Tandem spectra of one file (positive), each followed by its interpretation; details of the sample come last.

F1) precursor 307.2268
67.0546;4 = C5H7+,69.0702;4 = C5H9+,71.0494;3,71.0859;5 = C5H11+,79.0545;3,81.0701;8 = C6H9+,93.0700;5 = C7H9+,95.0494;3,95.0855;7 = C7H11+,97.0649;4 = C6H9O+,99.0803;5 = C6H11O+,105.0699;3,107.0855;5 = C8H11+,109.0650;9 = C7H9O+,109.1012;4,119.0857;3,123.0807;4 = C8H11O+,125.0596;8 = C7H9O2+,133.1010;4,135.0809;3,137.0961;40 = C9H13O+,151.1117;4,165.1274;100 = C11H17O+,173.1326;4,191.1436;5 = C13H19O+,261.2220;4,289.2157;14 = C19H29O2+,307.2265;75 = C19H31O3+ (precursor)
ID: The ion is C19H31O3+. Confidence 1.00. Retention 365 s.

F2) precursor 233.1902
55.0547;7 = C4H7+,67.0546;14 = C5H7+,69.0702;13 = C5H9+,71.0858;6 = C5H11+,79.0544;13 = C6H7+,81.0701;21 = C6H9+,83.0855;6 = C6H11+,91.0542;10 = C7H7+,93.0699;27 = C7H9+,95.0855;17 = C7H11+,97.0649;5 = C6H9O+,97.1011;4 = C7H13+,99.0804;5 = C6H11O+,105.0699;12 = C8H9+,107.0856;27 = C8H11+,109.1013;9 = C8H13+,111.0804;4 = C7H11O+,117.0697;5 = C9H9+,119.0855;13 = C9H11+,121.1012;26,123.1165;5 = C9H15+,131.0855;17,133.1012;17,135.1167;22 = C10H15+,145.1012;19,147.1169;11 = C11H15+,149.0961;5 = C10H13O+,149.1324;9 = C11H17+,151.1120;4 = C10H15O+,159.1169;17 = C12H15+,161.1329;4 = C12H17+,173.1326;13 = C13H17+,187.1479;6 = C14H19+,189.1632;6 = C14H21+,215.1795;51 = C16H23+,233.1901;100 = C16H25O+ (precursor)
ID: The ion is C16H25O+. Confidence 1.00. Retention 366 s.

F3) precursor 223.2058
55.0183;14 = C3H3O+,55.0547;15 = C4H7+,57.0340;38 = C3H5O+,57.0704;14 = C4H9+,67.0546;46 = C5H7+,69.0702;19 = C5H9+,71.0495;8 = C4H7O+,71.0858;23 = C5H11+,79.0544;8 = C6H7+,81.0701;69 = C6H9+,83.0492;4 = C5H7O+,83.0857;19 = C6H11+,85.0649;7 = C5H9O+,85.1013;21 = C6H13+,93.0699;11 = C7H9+,95.0492;11 = C6H7O+,95.0855;39 = C7H11+,97.0648;13 = C6H9O+,97.1012;14 = C7H13+,99.0804;20 = C6H11O+,107.0855;10 = C8H11+,109.1012;28 = C8H13+,111.0804;23 = C7H11O+,113.0961;14 = C7H13O+,121.1012;22,123.1168;24 = C9H15+,127.1117;64 = C8H15O+,135.1167;14 = C10H15+,141.1273;100 = C9H17O+,149.1325;5 = C11H17+,155.1426;5 = C10H19O+,167.1429;3,205.1951;7 = C15H25+,223.2057;71 = C15H27O+ (precursor)
ID: The ion is C15H27O+. Confidence 1.00. Retention 367 s.

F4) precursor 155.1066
55.0184;2,55.0548;7 = C4H7+,57.0340;4 = C3H5O+,57.0704;9 = C4H9+,67.0546;18 = C5H7+,68.9975;20 = C3HO2+,69.0338;2,69.0702;8 = C5H9+,71.0131;60 = C3H3O2+,71.0494;5 = C4H7O+,71.0858;2 = C5H11+,72.9374;3,81.0337;6 = C5H5O+,81.0701;4 = C6H9+,83.0857;3 = C6H11+,85.0285;2,85.1013;2,93.0699;2 = C7H9+,95.0492;3 = C6H7O+,95.0856;5 = C7H11+,99.0441;23 = C5H7O2+,109.1012;4 = C8H13+,113.0597;34 = C6H9O2+,113.9637;4,127.0753;2 = C7H11O2+,155.1066;100 = C9H15O2+ (precursor)
ID: The ion is C9H15O2+. Confidence 0.99. Retention 368 s.

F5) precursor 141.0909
53.0391;3 = C4H5+,55.0184;3 = C3H3O+,55.0547;14 = C4H7+,57.0340;21 = C3H5O+,57.0704;12 = C4H9+,67.0546;28 = C5H7+,68.9974;22 = C3HO2+,69.0702;15 = C5H9+,71.0131;47 = C3H3O2+,71.0495;8 = C4H7O+,71.0858;8 = C5H11+,79.0544;5 = C6H7+,81.0337;7 = C5H5O+,81.0700;40 = C6H9+,83.0855;2,85.0284;3 = C4H5O2+,93.0699;4 = C7H9+,95.0493;1,95.0855;20 = C7H11+,97.0647;2,99.0441;33 = C5H7O2+,99.0804;2 = C6H11O+,111.0440;2,113.0597;12 = C6H9O2+,141.0909;100 = C8H13O2+ (precursor)
ID: The ion is C8H13O2+. Confidence 0.99. Retention 369 s.
Chance of each structure for C8H12O2 [M+H]+: oct-1-ene-1,3-dione, CCCCCC(=O)C=C=O: 0.18; 2,2-diethylcyclobutane-1,3-dione, CCC1(CC)C(=O)CC1=O: 0.05; other: 0.77

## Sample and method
Source given for the study: environmental samples
Mass spectrometer: Q Exactive
Study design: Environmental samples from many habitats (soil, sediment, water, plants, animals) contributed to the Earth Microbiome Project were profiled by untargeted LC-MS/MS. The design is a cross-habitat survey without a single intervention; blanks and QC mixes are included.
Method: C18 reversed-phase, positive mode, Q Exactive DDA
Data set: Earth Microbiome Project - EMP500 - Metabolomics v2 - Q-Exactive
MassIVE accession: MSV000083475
